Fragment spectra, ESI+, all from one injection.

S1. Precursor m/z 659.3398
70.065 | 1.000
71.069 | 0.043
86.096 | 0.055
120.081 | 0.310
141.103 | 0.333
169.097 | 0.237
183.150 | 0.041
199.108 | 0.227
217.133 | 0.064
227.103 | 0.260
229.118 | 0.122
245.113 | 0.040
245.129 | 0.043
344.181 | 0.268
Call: The ion is C32H47N6O9+. Likely class: Carboxylic acids and derivatives. RT 172 s.
Peaks: 70.065 C4H8N+; 86.096 C5H12N+; 120.081 C8H10N+; 141.103 C7H13N2O+; 169.097 C8H13N2O2+; 183.150 C10H19N2O+; 199.108 C9H15N2O3+; 217.133 C13H17N2O+; 227.103 C10H15N2O4+; 229.118 C10H17N2O4+; 245.129 C14H17N2O2+; 344.181 C15H26N3O6+

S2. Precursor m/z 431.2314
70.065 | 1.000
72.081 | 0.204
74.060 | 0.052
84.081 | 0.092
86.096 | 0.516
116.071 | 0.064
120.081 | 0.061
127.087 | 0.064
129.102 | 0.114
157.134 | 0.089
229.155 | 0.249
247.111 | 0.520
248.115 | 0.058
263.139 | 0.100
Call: C19H35N4O5S+; most likely C19H34N4O5S as [M+H]+. No structure assigned. RT 152 s.
Peaks: 70.065 C4H8N+; 72.081 C4H10N+; 74.060 C3H8NO+; 84.081 C5H10N+; 86.096 C5H12N+; 116.071 C5H10NO2+; 120.081 C8H10N+; 127.087 C6H11N2O+; 129.102 C6H13N2O+; 157.134 C8H17N2O+; 229.155 C11H21N2O3+; 247.111 C10H19N2O3S+; 263.139 C14H19N2O3+

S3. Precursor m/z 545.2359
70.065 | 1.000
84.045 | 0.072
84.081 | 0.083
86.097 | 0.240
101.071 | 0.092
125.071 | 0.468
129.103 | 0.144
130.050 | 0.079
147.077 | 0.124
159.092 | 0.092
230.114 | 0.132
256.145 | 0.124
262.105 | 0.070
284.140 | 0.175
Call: C25H33N6O8+; most likely C25H32N6O8 as [M+H]+. No structure assigned. Likely class: Polypeptides. RT 101 s.
Peaks: 70.065 C4H8N+; 84.045 C4H6NO+; 84.081 C5H10N+; 86.097 C5H12N+; 101.071 C4H9N2O+; 125.071 C6H9N2O+; 129.103 C6H13N2O+; 130.050 C5H8NO3+; 147.077 C5H11N2O3+; 159.092 C10H11N2+; 230.114 C9H16N3O4+; 256.145 C15H18N3O+; 284.140 C16H18N3O2+
Candidates for C25H32N6O8 [M+H]+, with the chance of each: 22% NC(=O)CCC(NC(=O)C(CC(=O)O)NC(=O)C(Cc1c[nH]c2ccccc12)NC(=O)C1CCCN1)C(=O)O (in silico); 78% something else

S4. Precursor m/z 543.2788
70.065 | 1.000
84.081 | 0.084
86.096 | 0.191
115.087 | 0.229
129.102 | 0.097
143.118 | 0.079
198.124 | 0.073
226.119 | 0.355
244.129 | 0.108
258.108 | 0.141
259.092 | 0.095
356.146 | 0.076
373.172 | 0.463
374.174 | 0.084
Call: C23H39N6O9+; most likely C23H38N6O9 as [M+H]+. No structure assigned. RT 118 s.
Peaks: 70.065 C4H8N+; 84.081 C5H10N+; 86.096 C5H12N+; 115.087 C5H11N2O+; 129.102 C6H13N2O+; 143.118 C7H15N2O+; 198.124 C9H16N3O2+; 226.119 C10H16N3O3+; 244.129 C10H18N3O4+; 258.108 C10H16N3O5+; 259.092 C10H15N2O6+; 356.146 C15H22N3O7+; 373.172 C15H25N4O7+
Candidates for C23H38N6O9 [M+H]+, with the chance of each: 10% CCC(C)C(NC(=O)CN)C(=O)N1CCCC1C(=O)NC(CCC(N)=O)C(=O)NC(CCC(=O)O)C(=O)O (in silico); 7% CC(C)CC(NC(=O)CN)C(=O)N1CCCC1C(=O)NC(CCC(N)=O)C(=O)NC(CCC(=O)O)C(=O)O (in silico); 83% something else

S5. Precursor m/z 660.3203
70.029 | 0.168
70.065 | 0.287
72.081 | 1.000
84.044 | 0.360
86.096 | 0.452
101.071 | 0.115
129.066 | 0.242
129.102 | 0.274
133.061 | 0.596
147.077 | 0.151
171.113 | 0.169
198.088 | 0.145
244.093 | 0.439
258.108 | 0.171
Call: C27H46N7O12+; most likely C27H45N7O12 as [M+H]+. No structure assigned. RT 121 s.
Peaks: 70.029 C3H4NO+; 70.065 C4H8N+; 72.081 C4H10N+; 84.044 C4H6NO+; 86.096 C5H12N+; 101.071 C4H9N2O+; 129.066 C5H9N2O2+; 129.102 C6H13N2O+; 133.061 C4H9N2O3+; 147.077 C5H11N2O3+; 171.113 C8H15N2O2+; 198.088 C8H12N3O3+; 244.093 C9H14N3O5+; 258.108 C10H16N3O5+

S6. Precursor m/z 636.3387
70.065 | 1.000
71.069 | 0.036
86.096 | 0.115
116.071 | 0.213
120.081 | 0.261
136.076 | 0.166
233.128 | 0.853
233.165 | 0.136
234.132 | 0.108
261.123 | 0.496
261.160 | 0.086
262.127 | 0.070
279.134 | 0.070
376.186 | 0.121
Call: C34H46N5O7+; most likely C34H45N5O7 as [M+H]+. No structure assigned. RT 179 s.
Peaks: 70.065 C4H8N+; 86.096 C5H12N+; 116.071 C5H10NO2+; 120.081 C8H10N+; 136.076 C8H10NO+; 233.128 C13H17N2O2+; 233.165 C14H21N2O+; 261.123 C14H17N2O3+; 261.160 C15H21N2O2+; 279.134 C14H19N2O4+; 376.186 C19H26N3O5+
Candidates for C34H45N5O7 [M+H]+, with the chance of each: 7% CCC(C)C(NC(=O)C(N)Cc1ccccc1)C(=O)N1CCCC1C(=O)NC(Cc1ccc(O)cc1)C(=O)N1CCCC1C(=O)O (in silico); 3% CC(C)CC(NC(=O)C(N)Cc1ccccc1)C(=O)N1CCCC1C(=O)NC(Cc1ccc(O)cc1)C(=O)N1CCCC1C(=O)O (in silico); 90% something else

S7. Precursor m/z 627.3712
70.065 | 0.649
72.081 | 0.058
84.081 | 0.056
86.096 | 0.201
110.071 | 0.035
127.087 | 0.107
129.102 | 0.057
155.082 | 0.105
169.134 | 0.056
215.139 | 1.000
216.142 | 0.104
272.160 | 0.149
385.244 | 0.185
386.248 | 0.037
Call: C29H51N6O9+; most likely C29H50N6O9 as [M+H]+. No structure assigned. Likely class: Polypeptides. RT 140 s.
Peaks: 70.065 C4H8N+; 72.081 C4H10N+; 84.081 C5H10N+; 86.096 C5H12N+; 127.087 C6H11N2O+; 129.102 C6H13N2O+; 155.082 C7H11N2O2+; 169.134 C9H17N2O+; 215.139 C10H19N2O3+; 272.160 C12H22N3O4+

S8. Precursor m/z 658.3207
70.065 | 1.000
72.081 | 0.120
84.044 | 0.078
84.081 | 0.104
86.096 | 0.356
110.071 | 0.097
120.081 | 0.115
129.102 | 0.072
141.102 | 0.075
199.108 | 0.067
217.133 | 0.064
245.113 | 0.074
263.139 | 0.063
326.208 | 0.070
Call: C34H45N5NaO7+; most likely C34H45N5O7 as [M+Na]+. No structure assigned. Another ion of the same compound would help confirm this. RT 179 s.
Peaks: 70.065 C4H8N+; 72.081 C4H10N+; 84.044 C4H6NO+; 84.081 C5H10N+; 86.096 C5H12N+; 110.071 C5H8N3+; 120.081 C8H10N+; 129.102 C6H13N2O+; 141.102 C7H13N2O+; 199.108 C9H15N2O3+; 217.133 C13H17N2O+; 245.113 C10H17N2O5+; 263.139 C14H19N2O3+; 326.208 C16H28N3O4+

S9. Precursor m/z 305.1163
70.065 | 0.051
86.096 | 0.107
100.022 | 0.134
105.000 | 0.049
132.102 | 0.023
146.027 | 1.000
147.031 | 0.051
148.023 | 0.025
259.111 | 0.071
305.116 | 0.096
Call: C12H21N2O5S+; most likely C12H20N2O5S as [M+H]+. No structure assigned. Likely class: Carboxylic acids and derivatives. RT 169 s.
Peaks: 70.065 C4H8N+; 86.096 C5H12N+; 100.022 C4H6NS+; 105.000 C3H5O2S+; 146.027 C5H8NO2S+; 259.111 C11H19N2O3S+ loss of CH2O2; 305.116 precursor

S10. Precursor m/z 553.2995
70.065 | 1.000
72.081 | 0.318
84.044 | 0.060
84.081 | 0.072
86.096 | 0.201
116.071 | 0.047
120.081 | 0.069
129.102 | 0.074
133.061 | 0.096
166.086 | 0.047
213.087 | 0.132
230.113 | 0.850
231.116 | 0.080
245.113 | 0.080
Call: The ion is C25H41N6O8+. RT 155 s.
Peaks: 70.065 C4H8N+; 72.081 C4H10N+; 84.044 C4H6NO+; 84.081 C5H10N+; 86.096 C5H12N+; 116.071 C5H10NO2+; 120.081 C8H10N+; 129.102 C6H13N2O+; 133.061 C4H9N2O3+; 166.086 C9H12NO2+; 213.087 C9H13N2O4+; 230.113 C9H16N3O4+; 245.113 C10H17N2O5+

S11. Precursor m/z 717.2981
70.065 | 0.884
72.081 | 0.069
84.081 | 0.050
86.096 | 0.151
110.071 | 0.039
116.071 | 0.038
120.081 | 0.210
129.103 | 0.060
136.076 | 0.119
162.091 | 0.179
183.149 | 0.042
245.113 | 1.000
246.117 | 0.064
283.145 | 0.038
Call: The ion is C34H45N4O13+. RT 166 s.
Peaks: 70.065 C4H8N+; 72.081 C4H10N+; 84.081 C5H10N+; 86.096 C5H12N+; 120.081 C8H10N+; 129.103 C6H13N2O+; 136.076 C8H10NO+; 162.091 C10H12NO+; 183.149 C10H19N2O+; 245.113 C10H17N2O5+

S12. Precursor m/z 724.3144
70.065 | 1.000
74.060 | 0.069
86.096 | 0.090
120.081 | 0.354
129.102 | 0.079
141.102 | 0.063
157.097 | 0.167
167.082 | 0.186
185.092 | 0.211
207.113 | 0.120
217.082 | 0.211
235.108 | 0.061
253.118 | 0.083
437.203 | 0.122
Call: C31H46N7O13+; most likely C31H45N7O13 as [M+H]+. No structure assigned. Likely class: Polypeptides. RT 140 s.
Peaks: 70.065 C4H8N+; 74.060 C3H8NO+; 86.096 C5H12N+; 120.081 C8H10N+; 129.102 C6H13N2O+; 141.102 C7H13N2O+; 157.097 C7H13N2O2+; 167.082 C8H11N2O2+; 185.092 C8H13N2O3+; 207.113 C11H15N2O2+; 217.082 C8H13N2O5+; 235.108 C12H15N2O3+; 253.118 C12H17N2O4+
Candidates for C31H45N7O13 [M+H]+, with the chance of each: 20% CC(NC(=O)C(CC(=O)O)NC(=O)C(N)C(C)O)C(=O)N1CCCC1C(=O)NC(CO)C(=O)NC(Cc1ccccc1)C(=O)NC(CO)C(=O)O (in silico); 80% something else

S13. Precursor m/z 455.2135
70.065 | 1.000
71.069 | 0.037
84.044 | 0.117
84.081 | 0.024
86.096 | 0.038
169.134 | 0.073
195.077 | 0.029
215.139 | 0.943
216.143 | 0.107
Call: The ion is C20H31N4O8+. RT 123 s.
Peaks: 70.065 C4H8N+; 84.044 C4H6NO+; 169.134 C9H17N2O+; 215.139 C10H19N2O3+

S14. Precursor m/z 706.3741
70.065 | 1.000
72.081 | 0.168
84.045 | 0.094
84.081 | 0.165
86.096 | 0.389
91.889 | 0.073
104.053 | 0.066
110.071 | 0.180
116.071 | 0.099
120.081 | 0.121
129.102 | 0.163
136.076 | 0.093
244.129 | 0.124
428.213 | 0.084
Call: C31H53N7NaO10+; most likely C31H53N7O10 as [M+Na]+. No structure assigned. Likely class: Carboxylic acids and derivatives. Another ion of the same compound would help confirm this. RT 161 s.
Peaks: 70.065 C4H8N+; 72.081 C4H10N+; 84.045 C4H6NO+; 84.081 C5H10N+; 86.096 C5H12N+; 110.071 C5H8N3+; 116.071 C5H10NO2+; 120.081 C8H10N+; 129.102 C6H13N2O+; 136.076 C8H10NO+

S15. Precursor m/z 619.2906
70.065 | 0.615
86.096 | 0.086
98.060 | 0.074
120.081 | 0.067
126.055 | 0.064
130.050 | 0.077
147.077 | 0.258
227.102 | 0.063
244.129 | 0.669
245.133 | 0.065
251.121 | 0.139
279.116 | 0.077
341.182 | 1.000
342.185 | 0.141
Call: C29H43N6O7S+; most likely C29H42N6O7S as [M+H]+. No structure assigned. Likely class: Polypeptides. RT 157 s.
Peaks: 70.065 C4H8N+; 86.096 C5H12N+; 98.060 C5H8NO+; 120.081 C8H10N+; 126.055 C6H8NO2+; 130.050 C5H8NO3+; 147.077 C5H11N2O3+; 227.102 C10H15N2O4+; 244.129 C10H18N3O4+; 251.121 C13H19N2OS+; 279.116 C14H19N2O2S+; 341.182 C15H25N4O5+
Candidates for C29H42N6O7S [M+H]+, with the chance of each: 23% CSCCC(N)C(=O)NC(Cc1ccccc1)C(=O)N1CCCC1C(=O)N1CCCC1C(=O)NC(CCC(N)=O)C(=O)O (in silico); 77% something else

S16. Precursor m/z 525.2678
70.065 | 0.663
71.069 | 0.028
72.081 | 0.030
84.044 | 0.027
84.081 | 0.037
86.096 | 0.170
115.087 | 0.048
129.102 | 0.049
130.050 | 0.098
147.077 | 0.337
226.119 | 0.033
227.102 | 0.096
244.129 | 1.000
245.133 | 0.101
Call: The ion is C23H37N6O8+. RT 141 s.
Peaks: 70.065 C4H8N+; 86.096 C5H12N+; 115.087 C5H11N2O+; 129.102 C6H13N2O+; 130.050 C5H8NO3+; 147.077 C5H11N2O3+; 227.102 C10H15N2O4+; 244.129 C10H18N3O4+

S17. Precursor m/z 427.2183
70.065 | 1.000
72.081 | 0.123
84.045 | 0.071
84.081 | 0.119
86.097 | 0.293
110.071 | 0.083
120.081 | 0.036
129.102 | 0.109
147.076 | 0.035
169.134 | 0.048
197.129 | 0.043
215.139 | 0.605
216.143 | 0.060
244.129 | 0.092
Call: C19H31N4O7+; most likely C19H30N4O7 as [M+H]+. No structure assigned. RT 126 s.
Peaks: 70.065 C4H8N+; 72.081 C4H10N+; 84.045 C4H6NO+; 84.081 C5H10N+; 86.097 C5H12N+; 110.071 C5H8N3+; 129.102 C6H13N2O+; 169.134 C9H17N2O+; 197.129 C10H17N2O2+; 215.139 C10H19N2O3+; 244.129 C10H18N3O4+

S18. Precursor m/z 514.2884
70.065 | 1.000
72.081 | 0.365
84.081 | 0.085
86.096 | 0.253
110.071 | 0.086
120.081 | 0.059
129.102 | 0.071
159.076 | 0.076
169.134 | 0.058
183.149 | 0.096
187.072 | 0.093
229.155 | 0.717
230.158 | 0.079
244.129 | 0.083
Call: The ion is C23H40N5O8+. RT 153 s.
Peaks: 70.065 C4H8N+; 72.081 C4H10N+; 84.081 C5H10N+; 86.096 C5H12N+; 110.071 C5H8N3+; 120.081 C8H10N+; 129.102 C6H13N2O+; 159.076 C6H11N2O3+; 169.134 C9H17N2O+; 183.149 C10H19N2O+; 187.072 C7H11N2O4+; 229.155 C11H21N2O3+; 244.129 C10H18N3O4+

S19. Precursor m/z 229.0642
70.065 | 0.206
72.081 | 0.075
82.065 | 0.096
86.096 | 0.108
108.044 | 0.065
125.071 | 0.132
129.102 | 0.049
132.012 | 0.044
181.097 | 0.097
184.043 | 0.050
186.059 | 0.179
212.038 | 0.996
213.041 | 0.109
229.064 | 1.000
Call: The ion is C9H13N2O3S+. Likely class: Carboxylic acids and derivatives. RT 127 s.
Peaks: 70.065 C4H8N+; 72.081 C4H10N+; 82.065 C5H8N+; 108.044 C6H6NO+; 125.071 C6H9N2O+; 129.102 C6H13N2O+ loss of C3O2S; 132.012 C4H6NO2S+ loss of C5H7NO; 181.097 C9H13N2O2+ loss of OS; 184.043 C8H10NO2S+ loss of CH3NO; 186.059 C8H12NO2S+ loss of HNCO; 212.038 C9H10NO3S+ loss of NH3; 229.064 precursor

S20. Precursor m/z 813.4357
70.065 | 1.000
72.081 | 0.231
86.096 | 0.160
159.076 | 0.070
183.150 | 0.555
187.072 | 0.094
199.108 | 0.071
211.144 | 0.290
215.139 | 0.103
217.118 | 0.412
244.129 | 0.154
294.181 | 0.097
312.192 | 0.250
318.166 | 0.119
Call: C36H61N8O13+; most likely C36H60N8O13 as [M+H]+. No structure assigned. Likely class: Polypeptides. RT 151 s.
Peaks: 70.065 C4H8N+; 72.081 C4H10N+; 86.096 C5H12N+; 159.076 C6H11N2O3+; 183.150 C10H19N2O+; 187.072 C7H11N2O4+; 199.108 C9H15N2O3+; 211.144 C11H19N2O2+; 215.139 C10H19N2O3+; 217.118 C9H17N2O4+; 244.129 C10H18N3O4+; 294.181 C15H24N3O3+; 312.192 C15H26N3O4+; 318.166 C13H24N3O6+

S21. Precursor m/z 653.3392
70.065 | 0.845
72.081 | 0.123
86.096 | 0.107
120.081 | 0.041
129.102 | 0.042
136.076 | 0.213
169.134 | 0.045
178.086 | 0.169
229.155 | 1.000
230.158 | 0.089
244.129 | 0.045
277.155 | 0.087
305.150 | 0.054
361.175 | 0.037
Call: C31H49N4O11+; most likely C31H48N4O11 as [M+H]+. No structure assigned. Likely class: Carboxylic acids and derivatives. RT 178 s.
Peaks: 70.065 C4H8N+; 72.081 C4H10N+; 86.096 C5H12N+; 120.081 C8H10N+; 129.102 C6H13N2O+; 136.076 C8H10NO+; 169.134 C9H17N2O+; 178.086 C10H12NO2+; 229.155 C11H21N2O3+; 244.129 C10H18N3O4+; 277.155 C15H21N2O3+; 305.150 C16H21N2O4+
Candidates for C31H48N4O11 [M+H]+, with the chance of each: 13% CC(C)CC(NC(=O)C1CCCN1C(=O)C(NC(=O)C(Cc1ccc(O)cc1)NCC(=O)C(O)C(O)C(O)CO)C(C)C)C(=O)O (in silico); 7% CCC(C)C(NC(=O)C1CCCN1C(=O)C(NC(=O)C(Cc1ccc(O)cc1)NCC(=O)C(O)C(O)C(O)CO)C(C)C)C(=O)O (in silico); 80% something else

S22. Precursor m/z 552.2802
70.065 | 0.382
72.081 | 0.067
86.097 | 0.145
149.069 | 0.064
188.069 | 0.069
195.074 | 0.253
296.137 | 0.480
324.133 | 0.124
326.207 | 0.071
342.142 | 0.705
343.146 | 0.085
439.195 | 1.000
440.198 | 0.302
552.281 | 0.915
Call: C27H39N5NaO6+; most likely C27H39N5O6 as [M+Na]+. No structure assigned. RT 182 s.
Peaks: 70.065 C4H8N+; 72.081 C4H10N+; 86.097 C5H12N+; 149.069 C6H10N2NaO+; 188.069 C9H11NNaO2+; 195.074 C7H12N2NaO3+; 296.137 C15H19N3NaO2+; 324.133 C16H19N3NaO3+; 326.207 C16H28N3O4+; 439.195 C21H28N4NaO5+; 552.281 precursor
Candidates for C27H39N5O6 [M+Na]+, with the chance of each: 7% CCC(C)C(NC(=O)C1CCCN1C(=O)C(Cc1ccccc1)NC(=O)CNC(=O)C1CCCN1)C(=O)O (in silico); 4% CCC(C)C(NC(=O)C1CCCN1C(=O)C(Cc1ccccc1)NC(=O)C1CCCN1C(=O)CN)C(=O)O; 3% CC(C)CC(NC(=O)C1CCCN1C(=O)C(Cc1ccccc1)NC(=O)CNC(=O)C1CCCN1)C(=O)O (in silico); 86% something else

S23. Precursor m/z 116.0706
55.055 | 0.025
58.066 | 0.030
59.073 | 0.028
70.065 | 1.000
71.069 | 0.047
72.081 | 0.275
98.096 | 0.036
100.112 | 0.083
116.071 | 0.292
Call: The ion is C5H10NO2+. May be an in-source fragment. RT 159 s.
Peaks: 70.065 C4H8N+ loss of CH2O2; 72.081 C4H10N+ loss of CO2; 116.071 precursor

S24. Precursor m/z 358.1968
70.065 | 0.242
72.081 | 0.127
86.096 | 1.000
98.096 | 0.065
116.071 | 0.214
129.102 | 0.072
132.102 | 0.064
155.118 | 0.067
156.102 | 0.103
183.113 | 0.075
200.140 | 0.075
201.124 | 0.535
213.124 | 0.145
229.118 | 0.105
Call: C16H28N3O6+; most likely C16H27N3O6 as [M+H]+. No structure assigned. RT 155 s.
Peaks: 70.065 C4H8N+; 72.081 C4H10N+; 86.096 C5H12N+; 98.096 C6H12N+; 116.071 C5H10NO2+; 129.102 C6H13N2O+; 132.102 C6H14NO2+; 155.118 C8H15N2O+; 156.102 C8H14NO2+; 183.113 C9H15N2O2+; 200.140 C9H18N3O2+; 201.124 C9H17N2O3+; 213.124 C10H17N2O3+; 229.118 C10H17N2O4+

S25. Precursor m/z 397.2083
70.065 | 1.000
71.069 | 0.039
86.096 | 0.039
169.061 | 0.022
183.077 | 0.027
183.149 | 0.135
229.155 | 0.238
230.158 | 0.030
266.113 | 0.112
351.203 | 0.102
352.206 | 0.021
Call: C18H29N4O6+; most likely C18H28N4O6 as [M+H]+. No structure assigned. Likely class: Polypeptides. RT 147 s.
Peaks: 70.065 C4H8N+; 183.149 C10H19N2O+; 229.155 C11H21N2O3+; 266.113 C12H16N3O4+; 351.203 C17H27N4O4+ loss of CH2O2
Candidates for C18H28N4O6 [M+H]+, with the chance of each: 11% CCC(C)C(NC(=O)C1CCCN1C(=O)CNC(=O)C1CCC(=O)N1)C(=O)O (in silico); 3% CC(C)CC(NC(=O)C1CCCN1C(=O)CNC(=O)C1CCC(=O)N1)C(=O)O (in silico); 86% something else

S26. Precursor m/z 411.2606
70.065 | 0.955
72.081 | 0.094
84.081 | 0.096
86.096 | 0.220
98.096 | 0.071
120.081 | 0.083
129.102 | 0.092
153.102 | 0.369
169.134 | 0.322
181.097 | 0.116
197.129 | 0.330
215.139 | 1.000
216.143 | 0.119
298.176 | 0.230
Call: C20H35N4O5+; most likely C20H34N4O5 as [M+H]+. No structure assigned. Likely class: Polypeptides. RT 148 s.
Peaks: 70.065 C4H8N+; 72.081 C4H10N+; 84.081 C5H10N+; 86.096 C5H12N+; 98.096 C6H12N+; 120.081 C8H10N+; 129.102 C6H13N2O+; 153.102 C8H13N2O+; 169.134 C9H17N2O+; 181.097 C9H13N2O2+; 197.129 C10H17N2O2+; 215.139 C10H19N2O3+; 298.176 C14H24N3O4+

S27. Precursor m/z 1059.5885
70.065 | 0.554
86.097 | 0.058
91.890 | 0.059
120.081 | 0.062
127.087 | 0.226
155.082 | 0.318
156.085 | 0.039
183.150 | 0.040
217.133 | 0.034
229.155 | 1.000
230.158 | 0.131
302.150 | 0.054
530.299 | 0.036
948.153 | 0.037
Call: The ion is C54H79N10O12+. Likely class: Polypeptides. RT 182 s.
Peaks: 70.065 C4H8N+; 86.097 C5H12N+; 120.081 C8H10N+; 127.087 C6H11N2O+; 155.082 C7H11N2O2+; 183.150 C10H19N2O+; 229.155 C11H21N2O3+; 302.150 C16H20N3O3+
Candidates for C27H39N5O6 [2M+H]+, with the chance of each: 30% CCC(C)C(NC(=O)C1CCCN1C(=O)C(Cc1ccccc1)NC(=O)C1CCCN1C(=O)CN)C(=O)O; 19% CC(C)CC(NC(=O)C1CCCN1C(=O)C(Cc1ccccc1)NC(=O)C1CCCN1C(=O)CN)C(=O)O; 51% something else

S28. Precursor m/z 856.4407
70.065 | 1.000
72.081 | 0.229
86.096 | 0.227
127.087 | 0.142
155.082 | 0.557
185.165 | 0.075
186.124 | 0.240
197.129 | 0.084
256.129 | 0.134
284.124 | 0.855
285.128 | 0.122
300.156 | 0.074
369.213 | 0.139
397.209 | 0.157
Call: The ion is C37H62N9O14+. Likely class: Carboxylic acids and derivatives. RT 153 s.
Peaks: 70.065 C4H8N+; 72.081 C4H10N+; 86.096 C5H12N+; 127.087 C6H11N2O+; 155.082 C7H11N2O2+; 185.165 C10H21N2O+; 186.124 C8H16N3O2+; 197.129 C10H17N2O2+; 256.129 C11H18N3O4+; 284.124 C12H18N3O5+; 300.156 C13H22N3O5+

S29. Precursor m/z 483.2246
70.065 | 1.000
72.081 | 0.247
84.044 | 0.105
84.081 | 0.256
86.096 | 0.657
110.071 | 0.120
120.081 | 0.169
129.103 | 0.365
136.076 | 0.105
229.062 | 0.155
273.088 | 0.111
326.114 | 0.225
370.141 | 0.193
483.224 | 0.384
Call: C20H36N4NaO6S+; most likely C20H36N4O6S as [M+Na]+. No structure assigned. Likely class: Carboxylic acids and derivatives. Another ion of the same compound would help confirm this. RT 154 s.
Peaks: 70.065 C4H8N+; 72.081 C4H10N+; 84.044 C4H6NO+; 84.081 C5H10N+; 86.096 C5H12N+; 110.071 C5H8N3+; 120.081 C8H10N+; 129.103 C6H13N2O+; 136.076 C8H10NO+; 326.114 C12H21N3NaO4S+; 370.141 C14H25N3NaO5S+; 483.224 precursor

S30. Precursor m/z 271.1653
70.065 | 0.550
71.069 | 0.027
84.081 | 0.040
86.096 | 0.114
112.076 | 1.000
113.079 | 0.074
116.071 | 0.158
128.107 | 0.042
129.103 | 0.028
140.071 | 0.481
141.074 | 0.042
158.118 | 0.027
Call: C13H23N2O4+; most likely C13H22N2O4 as [M+H]+. No structure assigned. Likely class: Carboxylic acids and derivatives. RT 162 s.
Peaks: 70.065 C4H8N+; 86.096 C5H12N+; 112.076 C6H10NO+; 116.071 C5H10NO2+; 128.107 C7H14NO+; 140.071 C7H10NO2+

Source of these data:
Listed for the study as a whole: Bacteroides vulgatus ATCC 8482, Bacteroides uniformis, Bacteroides salanitronis DSM 18170, Bacteroides massiliensis
Instrument: Q Exactive
Preparation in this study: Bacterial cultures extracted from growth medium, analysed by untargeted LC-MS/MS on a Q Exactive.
Sample: time: 0 h; treatment: bile acids added; strain: G010509575 | Faecalibacterium Prausnitzii ATCC 27768; material: bacterial culture
Project: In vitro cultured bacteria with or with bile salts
Tags: Bile acids, Mono-culture
